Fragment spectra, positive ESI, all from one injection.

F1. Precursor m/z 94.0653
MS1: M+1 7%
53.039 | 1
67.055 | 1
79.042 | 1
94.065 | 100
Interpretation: Ion formula C6H8N+; adduct and structure open. Likely class: Pyridines and derivatives. Eluted at 287 s. Collision energy 30.
Peaks: 94.065 C6H8N+ precursor | 79.042 C5H5N+• | 67.055 C5H7+ (HCN lost) | 53.039 C4H5+ (C2H3N lost)

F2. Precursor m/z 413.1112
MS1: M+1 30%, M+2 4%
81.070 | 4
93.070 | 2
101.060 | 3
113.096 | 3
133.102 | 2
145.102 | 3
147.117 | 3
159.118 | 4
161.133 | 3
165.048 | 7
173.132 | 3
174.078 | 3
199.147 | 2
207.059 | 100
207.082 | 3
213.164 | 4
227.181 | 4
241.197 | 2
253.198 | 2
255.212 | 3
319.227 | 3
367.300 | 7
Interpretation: No confident match or formula. Eluted at 282 s. Collision energy 30.

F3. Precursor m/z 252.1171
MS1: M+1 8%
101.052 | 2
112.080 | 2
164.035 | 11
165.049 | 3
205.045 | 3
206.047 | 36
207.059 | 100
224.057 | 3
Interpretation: No confident match or formula. Eluted at 288 s. Collision energy 30.

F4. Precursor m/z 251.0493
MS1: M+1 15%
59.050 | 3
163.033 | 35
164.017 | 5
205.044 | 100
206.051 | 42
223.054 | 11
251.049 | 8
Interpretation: C11H11N2O3S+; most likely C11H10N2O3S as [M+H]+. No structure assigned. Eluted at 282 s. Collision energy 30.
Peaks: 251.049 C11H11N2O3S+ precursor | 223.054 C10H11N2O2S+ (CO lost) | 206.051 C10H10N2OS+• | 205.044 C10H9N2OS+ (CH2O2 lost) | 164.017 C8H6NOS+ (C3H5NO2 lost) | 163.033 C8H7N2S+ (C3H4O3 lost)

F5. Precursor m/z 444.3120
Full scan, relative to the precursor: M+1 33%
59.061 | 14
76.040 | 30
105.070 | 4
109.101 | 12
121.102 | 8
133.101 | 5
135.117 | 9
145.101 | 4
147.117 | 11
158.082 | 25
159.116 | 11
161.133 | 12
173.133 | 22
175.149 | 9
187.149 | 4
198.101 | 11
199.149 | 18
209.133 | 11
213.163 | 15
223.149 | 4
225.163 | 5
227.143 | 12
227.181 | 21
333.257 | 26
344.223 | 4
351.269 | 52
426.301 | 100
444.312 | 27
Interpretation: Level 3: related to the [M+H-2H2O]+ ion of glycocholic acid, CC(CCC(=O)NCC(=O)O)C1CCC2C3C(O)CC4CC(O)CCC4(C)C3CC(O)C12C, with +CH2 (+14.0157 Da). Ion formula C27H42NO4+. Most simply one more CH2 (methylated form or homolog), position undetermined. The formula is firmer than the structure. Eluted at 289 s. Collision energy 30.
Peaks: 444.312 C27H42NO4+ precursor | 426.301 C27H40NO3+ (H2O lost) | 351.269 C25H35O+ (C2H7NO3 lost) | 227.181 C17H23+ | 227.143 C16H19O+ | 225.163 C17H21+ | 223.149 C17H19+ | 209.133 C16H17+ | 199.149 C15H19+ | 187.149 C14H19+ | 175.149 C13H19+ | 173.133 C13H17+ | 161.133 C12H17+ | 159.116 C12H15+ | 158.082 C7H12NO3+ | 147.117 C11H15+ | 145.101 C11H13+ | 135.117 C10H15+ | 133.101 C10H13+ | 121.102 C9H13+ | 109.101 C8H13+ | 105.070 C8H9+ | 76.040 C2H6NO2+

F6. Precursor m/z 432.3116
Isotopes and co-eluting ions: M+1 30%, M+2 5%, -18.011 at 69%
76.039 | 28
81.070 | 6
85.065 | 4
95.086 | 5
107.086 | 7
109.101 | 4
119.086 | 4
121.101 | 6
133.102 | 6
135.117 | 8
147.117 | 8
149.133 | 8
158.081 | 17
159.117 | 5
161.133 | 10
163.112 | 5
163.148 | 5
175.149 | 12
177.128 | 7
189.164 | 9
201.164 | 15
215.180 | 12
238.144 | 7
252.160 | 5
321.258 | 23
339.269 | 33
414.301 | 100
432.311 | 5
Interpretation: Ion formula C26H42NO4+; adduct and structure open. Likely class: Steroids and steroid derivatives. Possibly formed in the source. Eluted at 292 s. Collision energy 30.
Peaks: 432.311 C26H42NO4+ precursor | 414.301 C26H40NO3+ (H2O lost) | 339.269 C24H35O+ (C2H7NO3 lost) | 321.258 C24H33+ (C2H9NO4 lost) | 252.160 C14H22NO3+ (C12H20O lost) | 238.144 C13H20NO3+ (C13H22O lost) | 215.180 C16H23+ | 201.164 C15H21+ | 189.164 C14H21+ | 177.128 C12H17O+ | 175.149 C13H19+ | 163.148 C12H19+ | 163.112 C11H15O+ | 161.133 C12H17+ | 159.117 C12H15+ | 158.081 C7H12NO3+ | 149.133 C11H17+ | 147.117 C11H15+ | 135.117 C10H15+ | 133.102 C10H13+ | 121.101 C9H13+ | 119.086 C9H11+ | 109.101 C8H13+ | 107.086 C8H11+ | 95.086 C7H11+ | 85.065 C5H9O+ | 81.070 C6H9+ | 76.039 C2H6NO2+

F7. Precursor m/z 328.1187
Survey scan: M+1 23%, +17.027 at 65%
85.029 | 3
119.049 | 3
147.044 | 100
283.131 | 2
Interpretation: Ion formula C18H18NO5+; adduct and structure open. Eluted at 283 s. Collision energy 30.
Peaks: 147.044 C9H7O2+ (C9H11NO3 lost)

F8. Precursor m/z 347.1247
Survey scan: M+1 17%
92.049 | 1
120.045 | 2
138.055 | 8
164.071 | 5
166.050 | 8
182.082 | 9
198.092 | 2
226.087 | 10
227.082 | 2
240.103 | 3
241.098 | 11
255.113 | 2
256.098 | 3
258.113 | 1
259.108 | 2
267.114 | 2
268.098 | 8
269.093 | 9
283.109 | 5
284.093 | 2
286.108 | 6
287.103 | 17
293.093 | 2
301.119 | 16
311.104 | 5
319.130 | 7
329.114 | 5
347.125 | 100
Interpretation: C17H19N2O6+; most likely C17H18N2O6 as [M+H]+. No structure assigned. Eluted at 289 s. Collision energy 30.
Peaks: 347.125 C17H19N2O6+ precursor | 329.114 C17H17N2O5+ (H2O lost) | 319.130 C16H19N2O5+ (CO lost) | 311.104 C17H15N2O4+ (2 H2O lost) | 301.119 C16H17N2O4+ (CH2O2 lost) | 293.093 C17H13N2O3+ (3 H2O lost) | 287.103 C15H15N2O4+ (C2H4O2 lost) | 286.108 C16H16NO4+ (CH3NO2 lost) | 284.093 C16H14NO4+ (CH5NO2 lost) | 283.109 C16H15N2O3+ (CH2O2 + H2O lost) | 269.093 C15H13N2O3+ (C2H6O3 lost) | 268.098 C16H14NO3+ (CH5NO3 lost) | 267.114 C16H15N2O2+ (CH4O4 lost) | 259.108 C14H15N2O3+ (C3H4O3 lost) | 258.113 C15H16NO3+ (C2H3NO3 lost) | 256.098 C15H14NO3+ (C2H5NO3 lost) | 255.113 C15H15N2O2+ (C2H4O4 lost) | 241.098 C14H13N2O2+ (C3H6O4 lost) | 240.103 C15H14NO2+ (C2H5NO4 lost) | 227.082 C13H11N2O2+ (C4H8O4 lost) | 226.087 C14H12NO2+ (C3H7NO4 lost) | 198.092 C13H12NO+ (C4H7NO5 lost) | 182.082 C9H12NO3+ (C8H7NO3 lost) | 166.050 C8H8NO3+ (C9H11NO3 lost) | 164.071 C9H10NO2+ (C8H9NO4 lost) | 138.055 C7H8NO2+ | 120.045 C7H6NO+ | 92.049 C6H6N+

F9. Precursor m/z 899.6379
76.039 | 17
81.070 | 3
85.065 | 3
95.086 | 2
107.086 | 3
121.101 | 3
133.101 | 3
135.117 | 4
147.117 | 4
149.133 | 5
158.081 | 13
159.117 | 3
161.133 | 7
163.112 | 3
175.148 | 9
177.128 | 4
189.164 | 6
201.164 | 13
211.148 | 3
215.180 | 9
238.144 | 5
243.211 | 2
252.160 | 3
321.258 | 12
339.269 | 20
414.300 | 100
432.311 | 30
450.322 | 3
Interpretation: Ion formula C52H87N2O10+; adduct and structure open. Likely class: Steroids and steroid derivatives. Eluted at 294 s. Collision energy 30.
Possible structures for C26H43NO5 [2M+H]+ (probability): glycodeoxycholic acid, CC(CCC(=O)NCC(=O)O)C1CCC2C3CCC4CC(O)CCC4(C)C3CC(O)C12C: 0.30 | Glycoursodeoxycholic acid, CC(CCC(=O)NCC(=O)O)C1CCC2C3C(O)CC4CC(O)CCC4(C)C3CCC12C: 0.29 | Glycohyodeoxycholic acid, CC(CCC(=O)NCC(=O)O)C1CCC2C3CC(O)C4CC(O)CCC4(C)C3CCC12C: 0.04 | other: 0.37
Peaks: 432.311 C26H42NO4+ | 414.300 C26H40NO3+ | 339.269 C24H35O+ | 321.258 C24H33+ | 238.144 C13H20NO3+ | 215.180 C16H23+ | 201.164 C15H21+ | 189.164 C14H21+ | 175.148 C13H19+ | 161.133 C12H17+ | 158.081 C7H12NO3+ | 149.133 C11H17+ | 147.117 C11H15+ | 135.117 C10H15+ | 76.039 C2H6NO2+

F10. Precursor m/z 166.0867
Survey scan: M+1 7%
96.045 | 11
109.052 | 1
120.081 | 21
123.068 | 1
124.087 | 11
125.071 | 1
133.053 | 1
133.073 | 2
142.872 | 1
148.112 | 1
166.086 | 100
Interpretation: C9H12NO2+; most likely C9H11NO2 as [M+H]+. No structure assigned. Eluted at 284 s. Collision energy 30.
Possible structures for C9H11NO2 [M+H]+ (probability): Phenylalanine, NC(Cc1ccccc1)C(=O)O: 0.30 | 2,3,5,6-tetrahydro-1H-indole-2-carboxylic acid, O=C(O)C1CC2=CCCC=C2N1: 0.06 | other: 0.64
Peaks: 166.086 C9H12NO2+ precursor | 120.081 C8H10N+ (CH2O2 lost) | 96.045 C5H6NO+ (C4H6O lost)

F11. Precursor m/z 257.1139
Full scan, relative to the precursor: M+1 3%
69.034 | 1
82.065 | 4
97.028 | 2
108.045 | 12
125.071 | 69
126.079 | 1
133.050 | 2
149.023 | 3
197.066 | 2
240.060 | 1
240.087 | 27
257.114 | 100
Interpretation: C11H17N2O5+; most likely C11H16N2O5 as [M+H]+. No structure assigned. Eluted at 289 s. Collision energy 30.
Possible structures for C11H16N2O5 [M+H]+ (probability): 1-(beta-Ribofuranosyl)-1,4-dihydronicotinamide, NC(=O)C1=CN(C2OC(CO)C(O)C2O)C=CC1: 0.48 | NC(=O)C1=CN(C2(O)COC(CO)C2O)C=CC1: 0.03 | other: 0.49
Peaks: 257.114 C11H17N2O5+ precursor | 240.087 C11H14NO5+ (NH3 lost) | 149.023 C8H5O3+ (C3H12N2O2 lost) | 125.071 C6H9N2O+ (C5H8O4 lost) | 108.045 C6H6NO+ (C5H11NO4 lost) | 82.065 C5H8N+ (C6H9NO5 lost)

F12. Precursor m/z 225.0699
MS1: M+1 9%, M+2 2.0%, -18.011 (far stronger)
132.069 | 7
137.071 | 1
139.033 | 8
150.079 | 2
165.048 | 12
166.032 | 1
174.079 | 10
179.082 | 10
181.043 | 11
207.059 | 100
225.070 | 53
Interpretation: C10H13N2O2S+; most likely C10H12N2O2S as [M+H]+. No structure assigned. Likely class: Benzothiazines. Eluted at 285 s. Collision energy 30.
Peaks: 225.070 C10H13N2O2S+ precursor | 207.059 C10H11N2OS+ (H2O lost) | 181.043 C8H9N2OS+ (C2H4O lost) | 179.082 C9H11N2O2+ (CH2S lost) | 165.048 C8H9N2S+ (C2H4O2 lost) | 139.033 C6H7N2S+ (C4H6O2 lost)

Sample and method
Sample origin: Homo sapiens
Mass spectrometer: Thermo Q Exactive Plus Orbitrap
Study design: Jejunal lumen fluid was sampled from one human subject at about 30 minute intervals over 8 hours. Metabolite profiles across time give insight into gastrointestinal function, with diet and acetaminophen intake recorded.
Method: HILIC, positive mode
Material: jejunum lumen supernatant
Time: time point 12
Sample metadata: factor: Time point 12
Title: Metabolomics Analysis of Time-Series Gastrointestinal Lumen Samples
